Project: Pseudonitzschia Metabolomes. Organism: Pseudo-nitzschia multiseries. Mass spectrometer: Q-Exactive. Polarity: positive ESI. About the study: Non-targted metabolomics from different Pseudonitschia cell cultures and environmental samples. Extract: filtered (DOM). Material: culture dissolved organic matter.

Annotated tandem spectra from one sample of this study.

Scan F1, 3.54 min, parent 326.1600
80.0498, 14 [C5H6N+]
88.0395, 28 [C3H6NO2+]
95.0858, 12 [C7H11+]
126.0551, 11 [C6H8NO2+]
152.0710, 11 [C8H10NO2+ (loss of C8H14O4)]
161.0963, 11 [C11H13O+ (loss of C5H11NO5)]
202.1228, 12 [C13H16NO+ (loss of C3H8O5)]
220.1337, 16 [C13H18NO2+ (loss of C3H6O4)]
240.1403, 26
248.1283, 16 [C14H18NO3+ (loss of C2H6O3)]
266.1388, 59 [C14H20NO4+ (loss of C2H4O2)]
280.1549, 13 [C15H22NO4+ (loss of CH2O2)]
282.1506, 38
326.1606, 100 [C16H24NO6+ (precursor)]
Annotation?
Likely formula C16H23NO6 ([M+H]+, ion C16H24NO6+). Likely class: Carboxylic acids and derivatives.

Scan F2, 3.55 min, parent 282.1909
89.0598, 100 [C4H9O2+ (loss of C8H19NO4)]
113.0597, 13 [C6H9O2+ (loss of C6H19NO4)]
131.0704, 43 [C6H11O3+ (loss of C6H17NO3)]
133.0861, 44 [C6H13O3+ (loss of C6H15NO3)]
135.1019, 18 [C6H15O3+ (loss of C6H13NO3)]
155.0705, 21 [C8H11O3+ (loss of C4H17NO3)]
177.1122, 23 [C8H17O4+ (loss of C4H11NO2)]
196.1337, 21 [C11H18NO2+ (loss of CH10O4)]
204.1028, 16
218.0823, 15
237.1333, 20 [C10H21O6+ (loss of C2H7N)]
250.1070, 47
264.0893, 22
264.1243, 38
Identity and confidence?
Ion formula C12H28NO6+; adduct and structure open.

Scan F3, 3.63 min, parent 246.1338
86.0602, 100 [C4H8NO+ (loss of C7H12O4)]
105.0700, 39 [C8H9+ (loss of C3H11NO5)]
133.0649, 24 [C9H9O+ (loss of C2H11NO4)]
151.0756, 52 [C9H11O2+ (loss of C2H9NO3)]
161.0601, 18 [C10H9O2+ (loss of CH11NO3)]
165.0913, 36 [C10H13O2+ (loss of CH7NO3)]
178.0865, 17 [C10H12NO2+ (loss of CH8O3)]
179.0706, 21 [C10H11O3+ (loss of CH9NO2)]
184.1335, 30 [C10H18NO2+ (loss of CH2O3)]
193.0862, 21 [C11H13O3+ (loss of 2 H2O + NH3)]
197.0810, 37 [C10H13O4+ (loss of CH7NO)]
211.0968, 36 [C11H15O4+ (loss of H2O + NH3)]
215.0918, 26 [C10H15O5+ (loss of CH5N)]
229.1074, 33 [C11H17O5+ (loss of NH3)]
Annotation?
Ion formula C11H20NO5+; adduct and structure open.

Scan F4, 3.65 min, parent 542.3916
100.1121, 29 [C6H14N+]
128.0709, 2 [C6H10NO2+]
182.0816, 6 [C9H12NO3+]
182.1542, 4 [C11H20NO+]
200.0920, 3 [C9H14NO4+]
209.1651, 16 [C12H21N2O+]
210.1492, 18 [C12H20NO2+]
226.1921, 2 [C12H24N3O+]
227.1759, 3 [C12H23N2O2+]
316.2231, 7 [C15H30N3O4+]
343.3074, 8 [C18H39N4O2+ (loss of C9H13NO4)]
453.3432, 5 [C24H45N4O4+ (loss of C3H7NO2)]
524.3807, 5 [C27H50N5O5+ (loss of H2O)]
542.3916, 100 [C27H52N5O6+ (precursor)]
Which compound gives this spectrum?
Likely formula C27H51N5O6 ([M+H]+, ion C27H52N5O6+). Likely class: Carboxylic acids and derivatives.

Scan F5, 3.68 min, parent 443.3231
100.1122, 49 [C6H14N+]
117.1389, 4 [C6H17N2+]
126.0915, 8 [C7H12NO+]
168.1021, 5 [C9H14NO2+]
200.1284, 12 [C10H18NO3+]
209.1651, 17 [C12H21N2O+]
210.1495, 4 [C12H20NO2+]
226.1918, 9 [C12H24N3O+]
227.1756, 7 [C12H23N2O2+]
294.1808, 6
343.3074, 58 [C18H39N4O2+ (loss of C4H4O3)]
393.2868, 11 [C21H37N4O3+ (loss of CH6O2)]
411.2973, 30 [C21H39N4O4+ (loss of CH4O)]
443.3236, 100 [C22H43N4O5+ (precursor)]
What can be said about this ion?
Likely formula C22H42N4O5 ([M+H]+, ion C22H43N4O5+). Likely class: Carboxylic acids and derivatives.
Possible structures for C22H42N4O5 [M+H]+ (probability): 16% COC(=O)CC(=O)NCCCCCCNC(=O)CCCCC(=O)NCCCCCCN (in silico); 84% other

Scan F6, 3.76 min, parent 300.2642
83.0856, 2
85.0649, 1
100.1122, 44 [C6H14N+]
110.0603, 1
117.1388, 2 [C6H17N2+ (loss of C10H17NO2)]
139.0867, 1
156.1386, 22 [C9H18NO+ (loss of C7H16N2O)]
184.1334, 41 [C10H18NO2+ (loss of C6H16N2)]
209.1651, 17
227.1758, 8 [C12H23N2O2+ (loss of C4H11N)]
282.2541, 3 [C16H32N3O+ (loss of H2O)]
300.2643, 100 [C16H34N3O2+ (precursor)]
Which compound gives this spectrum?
Likely formula C16H33N3O2 ([M+H]+, ion C16H34N3O2+).
Possible structures for C16H33N3O2 [M+H]+ (probability): 17% CCCCNC(=O)CCCCC(=O)NCCCCCCN (in silico); 83% other

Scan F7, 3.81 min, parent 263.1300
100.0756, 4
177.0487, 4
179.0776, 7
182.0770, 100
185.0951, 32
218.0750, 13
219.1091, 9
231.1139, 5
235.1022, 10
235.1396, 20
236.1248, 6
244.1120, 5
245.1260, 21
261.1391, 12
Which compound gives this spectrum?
Unknown.

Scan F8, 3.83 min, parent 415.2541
87.0443, 7 [C4H7O2+]
89.0599, 100 [C4H9O2+]
107.0701, 3
131.0704, 2
133.0861, 61 [C6H13O3+]
177.1124, 13 [C8H17O4+]
Annotation?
Ion formula C18H39O10+; adduct and structure open. Likely class: Organooxygen compounds.

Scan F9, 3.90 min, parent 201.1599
81.0702, 3
85.0649, 4
95.0855, 2
123.0803, 2
126.0914, 2
141.0548, 4
156.1386, 100 [C9H18NO+ (loss of CH3NO)]
169.0974, 16
184.1334, 44 [C10H18NO2+ (loss of NH3)]
What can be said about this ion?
Likely formula C10H20N2O2 ([M+H]+, ion C10H21N2O2+).
Possible structures for C10H20N2O2 [M+H]+ (probability): 7% 3-methyl-2-(pentanoylamino)butanamide, CCCCC(=O)NC(C(N)=O)C(C)C; 7% 2-(2,2-dimethylpropanoylamino)-3-methylbutanamide, CC(C)C(NC(=O)C(C)(C)C)C(N)=O; 4% 3-methyl-2-(3-methylbutanoylamino)butanamide, CC(C)CC(=O)NC(C(N)=O)C(C)C; 82% other

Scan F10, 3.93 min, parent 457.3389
83.0858, 4 [C6H11+]
100.0394, 6 [C4H6NO2+]
100.1122, 37 [C6H14N+]
182.1178, 23 [C10H16NO2+]
209.1651, 13 [C12H21N2O+]
210.1491, 6 [C12H20NO2+]
214.1440, 6 [C11H20NO3+]
227.1756, 4 [C12H23N2O2+]
231.1707, 5 [C11H23N2O3+]
309.1806, 5
407.3022, 4 [C22H39N4O3+ (loss of CH6O2)]
425.3126, 6 [C22H41N4O4+ (loss of CH4O)]
439.3292, 4 [C23H43N4O4+ (loss of H2O)]
457.3389, 100 [C23H45N4O5+ (precursor)]
Annotation?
Likely formula C23H44N4O5 ([M+H]+, ion C23H45N4O5+). Likely class: Carboxylic acids and derivatives.
Possible structures for C23H44N4O5 [M+H]+ (probability): 16% COC(=O)CCC(=O)NCCCCCCNC(=O)CCCCC(=O)NCCCCCCN (in silico); 84% other

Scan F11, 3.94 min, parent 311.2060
87.0444, 5 [C4H7O2+]
89.0599, 100 [C4H9O2+]
103.0756, 8 [C5H11O2+]
107.0703, 5 [C4H11O3+]
133.0860, 52 [C6H13O3+ (loss of C8H18O4)]
147.1019, 7 [C7H15O3+ (loss of C7H16O4)]
151.0971, 6 [C6H15O4+ (loss of C8H16O3)]
177.1127, 7 [C8H17O4+ (loss of C6H14O3)]
195.1229, 26 [C8H19O5+ (loss of C6H12O2)]
205.0862, 4
247.0956, 5
253.1653, 4
265.1083, 4
311.2040, 8 [C14H31O7+ (precursor)]
What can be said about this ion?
Likely formula C14H30O7 ([M+H]+, ion C14H31O7+).

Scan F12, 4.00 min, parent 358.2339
83.0858, 9 [C6H11+]
100.0394, 24 [C4H6NO2+]
100.1121, 12 [C6H14N+]
115.0392, 11 [C5H7O3+]
182.1178, 100 [C10H16NO2+ (loss of C7H16N2O3)]
182.1523, 7
199.1440, 8 [C10H19N2O2+ (loss of C7H13NO3)]
210.1494, 20 [C12H20NO2+ (loss of C5H12N2O3)]
214.1441, 36 [C11H20NO3+ (loss of C6H12N2O2)]
231.1707, 15 [C11H23N2O3+ (loss of C6H9NO2)]
309.1803, 47 [C16H25N2O4+ (loss of CH7NO)]
326.2075, 25 [C16H28N3O4+ (loss of CH4O)]
341.2077, 32 [C17H29N2O5+ (loss of NH3)]
358.2372, 16 [C17H32N3O5+ (precursor)]
Identity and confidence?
Likely formula C17H31N3O5 ([M+H]+, ion C17H32N3O5+).

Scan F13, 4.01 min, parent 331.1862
83.0857, 21 [C6H11+]
100.0393, 68 [C4H6NO2+]
100.1121, 13 [C6H14N+]
112.0393, 3
115.0390, 18 [C5H7O3+]
182.1177, 100 [C10H16NO2+ (loss of C5H11NO4)]
199.1442, 19 [C10H19N2O2+ (loss of C5H8O4)]
200.1282, 13 [C10H18NO3+ (loss of C5H9NO3)]
214.1438, 6 [C11H20NO3+ (loss of C4H7NO3)]
231.1705, 9 [C11H23N2O3+ (loss of C4H4O3)]
281.1494, 62 [C14H21N2O4+ (loss of CH6O2)]
299.1598, 36 [C14H23N2O5+ (loss of CH4O)]
313.1753, 32 [C15H25N2O5+ (loss of H2O)]
331.1872, 7 [C15H27N2O6+ (precursor)]
Best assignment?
Likely formula C15H26N2O6 ([M+H]+, ion C15H27N2O6+).

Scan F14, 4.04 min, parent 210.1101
81.0702, 4 [C6H9+ (loss of C3H8NNaO3)]
100.0757, 2 [C5H10NO+ (loss of C4H7NaO2)]
109.0649, 19 [C7H9O+ (loss of C2H8NNaO2)]
111.0442, 3 [C6H7O2+ (loss of C3H10NNaO)]
122.0598, 2 [C7H8NO+ (loss of C2H9NaO2)]
123.0805, 5 [C8H11O+ (loss of CH6NNaO2)]
124.0757, 5 [C7H10NO+ (loss of C2H7NaO2)]
150.0914, 2 [C9H12NO+ (loss of H5NaO2)]
168.1021, 3 [C9H14NO2+ (loss of H3NaO)]
169.0860, 3 [C9H13O3+ (loss of H4NNa)]
178.0513, 2
178.0862, 4
192.1013, 4
210.1105, 100 [C9H17NNaO3+ (precursor)]
Identity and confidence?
Ion formula C9H17NNaO3+; adduct and structure open. This ion alone may not settle the call.

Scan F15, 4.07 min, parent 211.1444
86.0966, 28 [C5H12N+ (loss of C6H7NO2)]
95.0857, 11 [C7H11+ (loss of C4H8N2O2)]
99.0443, 15 [C5H7O2+ (loss of C6H12N2)]
105.0700, 13 [C8H9+ (loss of C3H10N2O2)]
109.0649, 23 [C7H9O+ (loss of C4H10N2O)]
123.0806, 18 [C8H11O+ (loss of C3H8N2O)]
137.0603, 11 [C8H9O2+ (loss of C3H10N2)]
151.0756, 23 [C9H11O2+ (loss of C2H8N2)]
153.0913, 28 [C9H13O2+ (loss of C2H6N2)]
165.0911, 20 [C10H13O2+ (loss of CH6N2)]
193.0860, 11
193.1220, 12
194.1178, 14 [C11H16NO2+ (loss of NH3)]
211.1449, 100 [C11H19N2O2+ (precursor)]
Which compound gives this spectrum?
Ion formula C11H19N2O2+; adduct and structure open.

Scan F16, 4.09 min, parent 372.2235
89.0598, 39 [C4H9O2+]
96.0807, 6
100.1122, 34
114.0915, 12
117.0547, 100 [C5H9O3+]
129.0913, 6 [C7H13O2+]
133.0861, 30 [C6H13O3+]
161.0810, 12 [C7H13O4+]
177.1127, 6 [C8H17O4+ (loss of C7H17NO5)]
206.1177, 8
209.1655, 10
224.1284, 8 [C12H18NO3+ (loss of C3H16O6)]
355.1963, 12 [C15H31O9+ (loss of NH3)]
372.2232, 7 [C15H34NO9+ (precursor)]
Best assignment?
Ion formula C15H34NO9+; adduct and structure open. Likely class: Carboxylic acids and derivatives.

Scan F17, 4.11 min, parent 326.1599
80.0497, 22 [C5H6N+]
95.0856, 17 [C7H11+]
133.1013, 14 [C10H13+ (loss of C6H11NO6)]
140.0708, 15 [C7H10NO2+ (loss of C9H14O4)]
161.0964, 14 [C11H13O+ (loss of C5H11NO5)]
166.0865, 15 [C9H12NO2+ (loss of C7H12O4)]
175.1120, 18 [C12H15O+ (loss of C4H9NO5)]
202.1229, 15 [C13H16NO+ (loss of C3H8O5)]
203.1068, 12 [C13H15O2+ (loss of C3H9NO4)]
207.1385, 17 [C13H19O2+ (loss of C3H5NO4)]
220.1336, 10 [C13H18NO2+ (loss of C3H6O4)]
262.1439, 15 [C15H20NO3+ (loss of CH2O2 + H2O)]
280.1542, 100 [C15H22NO4+ (loss of CH2O2)]
326.1600, 85 [C16H24NO6+ (precursor)]
What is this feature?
Level 3: related to the [M+H]+ ion of 3-Pyrrolidineacetic acid, 2-carboxy-4-[(1Z,3E,5R)-5-carboxy-1-methyl-1,3-hexadien-1-yl]-, (2S,3S,4S)-, CC(=CC=CC(C)C(=O)O)C1CNC(C(=O)O)C1CC(=O)O, with +CH2 (+14.0157 Da). Ion C16H24NO6+, neutral C16H23NO6. Probably one more CH2 (methylated form or homolog); the site is not known.

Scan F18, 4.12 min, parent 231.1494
93.0700, 3 [C7H9+ (loss of C7H10N2O)]
97.0651, 3 [C6H9O+ (loss of C8H10N2)]
107.0855, 3 [C8H11+ (loss of C6H8N2O)]
109.0651, 3 [C7H9O+ (loss of C7H10N2)]
111.0440, 3
111.0803, 3 [C7H11O+ (loss of C7H8N2)]
123.0804, 3 [C8H11O+ (loss of C6H8N2)]
135.0808, 3 [C9H11O+ (loss of C5H8N2)]
174.0790, 3
175.0870, 6 [C10H11N2O+ (loss of C4H8)]
187.0868, 15 [C11H11N2O+ (loss of C3H8)]
202.1103, 64 [C12H14N2O+•]
203.1184, 19 [C12H15N2O+ (loss of C2H4)]
231.1496, 100 [C14H19N2O+ (precursor)]
Which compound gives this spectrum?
Likely formula C14H18N2O ([M+H]+, ion C14H19N2O+).

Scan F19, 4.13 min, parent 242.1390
83.0493, 12 [C5H7O+ (loss of C7H13NO3)]
84.0446, 16 [C4H6NO+ (loss of C8H14O3)]
102.0550, 18 [C4H8NO2+ (loss of C8H12O2)]
112.0393, 5 [C5H6NO2+ (loss of C7H14O2)]
126.0552, 18 [C6H8NO2+ (loss of C6H12O2)]
141.1152, 6
144.0657, 41 [C6H10NO3+ (loss of C6H10O)]
168.0656, 10 [C8H10NO3+ (loss of C4H10O)]
182.0800, 7
186.0764, 40 [C8H12NO4+ (loss of C4H8)]
210.0763, 11
210.1125, 5 [C11H16NO3+ (loss of CH4O)]
224.1281, 16 [C12H18NO3+ (loss of H2O)]
242.1388, 100 [C12H20NO4+ (precursor)]
What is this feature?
Likely formula C12H19NO4 ([M+H]+, ion C12H20NO4+).

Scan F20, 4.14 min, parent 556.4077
100.1122, 26 [C6H14N+]
114.0915, 3 [C6H12NO+]
128.0707, 3 [C6H10NO2+]
182.0815, 14 [C9H12NO3+]
182.1542, 4 [C11H20NO+]
209.1651, 14 [C12H21N2O+]
210.1492, 16 [C12H20NO2+]
214.1076, 2 [C10H16NO4+]
227.1756, 3 [C12H23N2O2+]
330.2388, 7 [C16H32N3O4+]
343.3074, 7 [C18H39N4O2+]
453.3448, 5 [C24H45N4O4+ (loss of C4H9NO2)]
538.4041, 3
556.4083, 100 [C28H54N5O6+ (precursor)]
What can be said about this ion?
Likely formula C28H53N5O6 ([M+H]+, ion C28H54N5O6+). Likely class: Carboxylic acids and derivatives.

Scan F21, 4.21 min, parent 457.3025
100.1125, 27 [C6H14N+]
109.0649, 9 [C7H9O+]
111.0443, 9 [C6H7O2+]
122.0711, 8 [C6H8N3+]
128.0710, 15 [C6H10NO2+]
182.0815, 57 [C9H12NO3+]
182.1543, 18 [C11H20NO+]
210.1493, 100 [C12H20NO2+]
214.1076, 17 [C10H16NO4+]
244.2027, 19 [C12H26N3O2+]
330.2386, 9 [C16H32N3O4+ (loss of C6H9NO2)]
337.2119, 36 [C18H29N2O4+ (loss of C4H12N2O2)]
354.2408, 9
440.2747, 35 [C22H38N3O6+ (loss of NH3)]
What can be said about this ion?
Ion formula C22H41N4O6+; adduct and structure open. Likely class: Carboxylic acids and derivatives.

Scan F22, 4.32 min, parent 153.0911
79.0545, 2
91.0543, 7 [C7H7+ (loss of C2H6O2)]
93.0700, 70 [C7H9+ (loss of C2H4O2)]
95.0492, 5 [C6H7O+ (loss of C3H6O)]
107.0857, 6 [C8H11+ (loss of CH2O2)]
111.0444, 3
111.0805, 100 [C7H11O+ (loss of C2H2O)]
125.0599, 2
125.0962, 5 [C8H13O+ (loss of CO)]
135.0806, 3
153.0912, 16 [C9H13O2+ (precursor)]
Best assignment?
Ion formula C9H13O2+; adduct and structure open.

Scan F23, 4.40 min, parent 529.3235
100.1122, 22 [C6H14N+]
182.0814, 87 [C9H12NO3+]
182.1541, 19 [C11H20NO+]
200.0921, 18 [C9H14NO4+]
210.1492, 100 [C12H20NO2+]
214.1077, 18 [C10H16NO4+]
299.1963, 18 [C15H27N2O4+]
316.2231, 32 [C15H30N3O4+]
330.2390, 32 [C16H32N3O4+ (loss of C9H13NO4)]
337.2121, 19 [C18H29N2O4+ (loss of C7H16N2O4)]
426.2599, 22 [C21H36N3O6+ (loss of C4H9NO2)]
440.2760, 16 [C22H38N3O6+ (loss of C3H7NO2)]
511.3131, 27 [C25H43N4O7+ (loss of H2O)]
529.3239, 67 [C25H45N4O8+ (precursor)]
Identity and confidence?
Likely formula C25H44N4O8 ([M+H]+, ion C25H45N4O8+). Likely class: Carboxylic acids and derivatives.

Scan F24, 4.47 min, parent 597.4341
100.1121, 19 [C6H14N+]
128.0707, 15 [C6H10NO2+]
182.1541, 21 [C11H20NO+]
209.1651, 26 [C12H21N2O+]
210.1492, 100 [C12H20NO2+]
227.1757, 17 [C12H23N2O2+]
228.1597, 10 [C12H22NO3+]
244.2022, 14 [C12H26N3O2+]
336.2281, 15 [C18H30N3O3+]
337.2122, 21 [C18H29N2O4+]
354.2393, 16 [C18H32N3O4+]
470.3708, 14 [C24H48N5O4+ (loss of C6H9NO2)]
580.4075, 35 [C30H54N5O6+ (loss of NH3)]
597.4341, 55 [C30H57N6O6+ (precursor)]
Annotation?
Likely formula C30H56N6O6 ([M+H]+, ion C30H57N6O6+). Likely class: Fatty Acyls.
Possible structures for C30H56N6O6 [M+H]+ (probability): 14% NC(=O)CCCCC(=O)NCCCCCCNC(=O)CCCCC(=O)NCCCCCCNC(=O)CCCCC(N)=O (in silico); 86% other

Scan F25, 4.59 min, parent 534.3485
87.0442, 10 [C4H7O2+]
89.0599, 100 [C4H9O2+]
131.0704, 3
133.0860, 63 [C6H13O3+]
147.1020, 2
175.0970, 2
177.1124, 19 [C8H17O4+]
221.1390, 2
283.1750, 2
371.2277, 2
415.2552, 3
447.3490, 3
459.2800, 11 [C20H43O11+ (loss of C3H9NO)]
517.3258, 3
What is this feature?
Likely formula C23H48O12 ([M+NH4]+, ion C23H52NO12+). Likely class: Organooxygen compounds.
Possible structures for C23H48O12 [M+NH4]+ (probability): 30% CC(O)COCCOCCOCCOCCOCCOCCOCCOCCOCCOCCO; 28% COCCOCCOCCOCCOCCOCCOCCOCCOCCOCCOCCO; 12% OCCCOCCOCCOCCOCCOCCOCCOCCOCCOCCOCCO; 3% CC(CO)OCCOCCOCCOCCOCCOCCOCCOCCOCCOCCO (in silico); 27% other

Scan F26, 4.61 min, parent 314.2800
100.1122, 49 [C6H14N+]
110.0602, 3 [C6H8NO+]
141.1149, 3
142.1228, 4 [C8H16NO+ (loss of C9H20N2O)]
159.1495, 4 [C8H19N2O+ (loss of C9H17NO)]
170.1541, 22 [C10H20NO+ (loss of C7H16N2O)]
182.0814, 3
198.1490, 38 [C11H20NO2+ (loss of C6H16N2)]
209.1651, 18
210.1490, 5
227.1757, 9 [C12H23N2O2+ (loss of C5H13N)]
248.1808, 4
296.2691, 3 [C17H34N3O+ (loss of H2O)]
314.2798, 100 [C17H36N3O2+ (precursor)]
What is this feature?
Likely formula C17H35N3O2 ([M+H]+, ion C17H36N3O2+).
Possible structures for C17H35N3O2 [M+H]+ (probability): 20% CCCCCNC(=O)CCCCC(=O)NCCCCCCN (in silico); 80% other

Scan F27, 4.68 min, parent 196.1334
109.0650, 14 [C7H9O+ (loss of C4H9NO)]
109.1013, 5 [C8H13+ (loss of C3H5NO2)]
113.9638, 1
136.0758, 2
136.1123, 4 [C9H14N+ (loss of C2H4O2)]
137.0963, 21 [C9H13O+ (loss of C2H5NO)]
154.1229, 46 [C9H16NO+ (loss of C2H2O)]
167.0945, 1
178.1228, 2 [C11H16NO+ (loss of H2O)]
196.1335, 100 [C11H18NO2+ (precursor)]
Identity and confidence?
Ion formula C11H18NO2+; adduct and structure open.

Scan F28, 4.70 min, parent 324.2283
82.0654, 10 [C5H8N+]
98.0966, 3
100.0757, 3
110.0602, 73 [C6H8NO+]
112.0754, 2
128.0708, 3
180.1385, 100 [C11H18NO+ (loss of C6H12N2O2)]
197.1652, 13 [C11H21N2O+ (loss of C6H9NO2)]
307.2014, 54 [C17H27N2O3+ (loss of NH3)]
324.2273, 22 [C17H30N3O3+ (precursor)]
Best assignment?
Ion formula C17H30N3O3+; adduct and structure open.

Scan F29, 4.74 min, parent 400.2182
87.0442, 14 [C4H7O2+]
89.0598, 12 [C4H9O2+]
101.0599, 4 [C5H9O2+]
103.0391, 66 [C4H7O3+]
103.0757, 6 [C5H11O2+]
117.0548, 64 [C5H9O3+]
121.0862, 5 [C5H13O3+]
127.0755, 5 [C7H11O2+]
131.0704, 100 [C6H11O3+]
133.0859, 13 [C6H13O3+]
147.0652, 9 [C6H11O4+]
161.0810, 7 [C7H13O4+]
207.1228, 12 [C9H19O5+ (loss of C7H15NO5)]
235.1178, 11 [C10H19O6+ (loss of C6H15NO4)]
What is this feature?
Best formula C16H30O10 as [M+NH4]+; not identified further.

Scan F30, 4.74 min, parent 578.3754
87.0442, 10 [C4H7O2+]
89.0599, 100 [C4H9O2+]
103.0756, 2
107.0706, 3
131.0705, 4
133.0861, 71 [C6H13O3+]
175.0974, 3
177.1124, 21 [C8H17O4+]
221.1389, 3
237.1579, 3
283.1764, 2
447.3486, 2
503.3076, 10 [C22H47O12+ (loss of C3H9NO)]
561.3477, 2
Annotation?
Likely formula C25H52O13 ([M+NH4]+, ion C25H56NO13+). Likely class: Organooxygen compounds.
Possible structures for C25H52O13 [M+NH4]+ (probability): 30% COCCOCCOCCOCCOCCOCCOCCOCCOCCOCCOCCOCCO; 13% CC(O)COCCOCCOCCOCCOCCOCCOCCOCCOCCOCCOCCO; 4% OCCCOCCOCCOCCOCCOCCOCCOCCOCCOCCOCCOCCO (in silico); 53% other

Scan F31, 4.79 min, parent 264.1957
91.0544, 62 [C7H7+ (loss of C9H19NO2)]
125.0964, 2
129.0912, 4 [C7H13O2+ (loss of C9H13N)]
172.1335, 33 [C9H18NO2+ (loss of C7H8)]
223.0945, 2
264.1960, 100 [C16H26NO2+ (precursor)]
Best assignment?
Likely formula C16H26NO2 ([M]+, ion C16H26NO2+).
Possible structures (probability): 21% COC(=O)CCCCC[N+](C)(C)Cc1ccccc1 as [M]+ (in silico); 9% methyl 6-[benzyl(ethyl)amino]hexanoate, CCN(CCCCCC(=O)OC)Cc1ccccc1 as [M+H]+; 70% other

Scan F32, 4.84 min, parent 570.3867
100.1122, 35 [C6H14N+]
126.0916, 25 [C7H12NO+]
128.0707, 15 [C6H10NO2+]
182.1542, 25 [C11H20NO+]
200.1283, 55 [C10H18NO3+]
209.1651, 30 [C12H21N2O+]
210.1492, 100 [C12H20NO2+]
227.1758, 17 [C12H23N2O2+]
327.1917, 31 [C16H27N2O5+]
337.2127, 23 [C18H29N2O4+]
354.2401, 18 [C18H32N3O4+]
470.3705, 27 [C24H48N5O4+ (loss of C4H4O3)]
553.3597, 33 [C28H49N4O7+ (loss of NH3)]
570.3875, 70 [C28H52N5O7+ (precursor)]
Which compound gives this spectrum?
Likely formula C28H51N5O7 ([M+H]+, ion C28H52N5O7+).

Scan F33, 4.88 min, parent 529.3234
100.1122, 57 [C6H14N+]
126.0914, 37 [C7H12NO+]
142.1228, 100 [C8H16NO+]
159.1495, 14 [C8H19N2O+]
168.1021, 16 [C9H14NO2+]
200.1283, 71 [C10H18NO3+]
210.1491, 39 [C12H20NO2+]
228.1594, 14 [C12H22NO3+]
268.2018, 15 [C14H26N3O2+]
269.1860, 52 [C14H25N2O3+]
327.1915, 40 [C16H27N2O5+]
385.3177, 40 [C20H41N4O3+ (loss of C5H4O5)]
409.3171, 15
485.3338, 59 [C24H45N4O6+ (loss of CO2)]
Which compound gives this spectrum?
Likely formula C25H44N4O8 ([M+H]+, ion C25H45N4O8+).
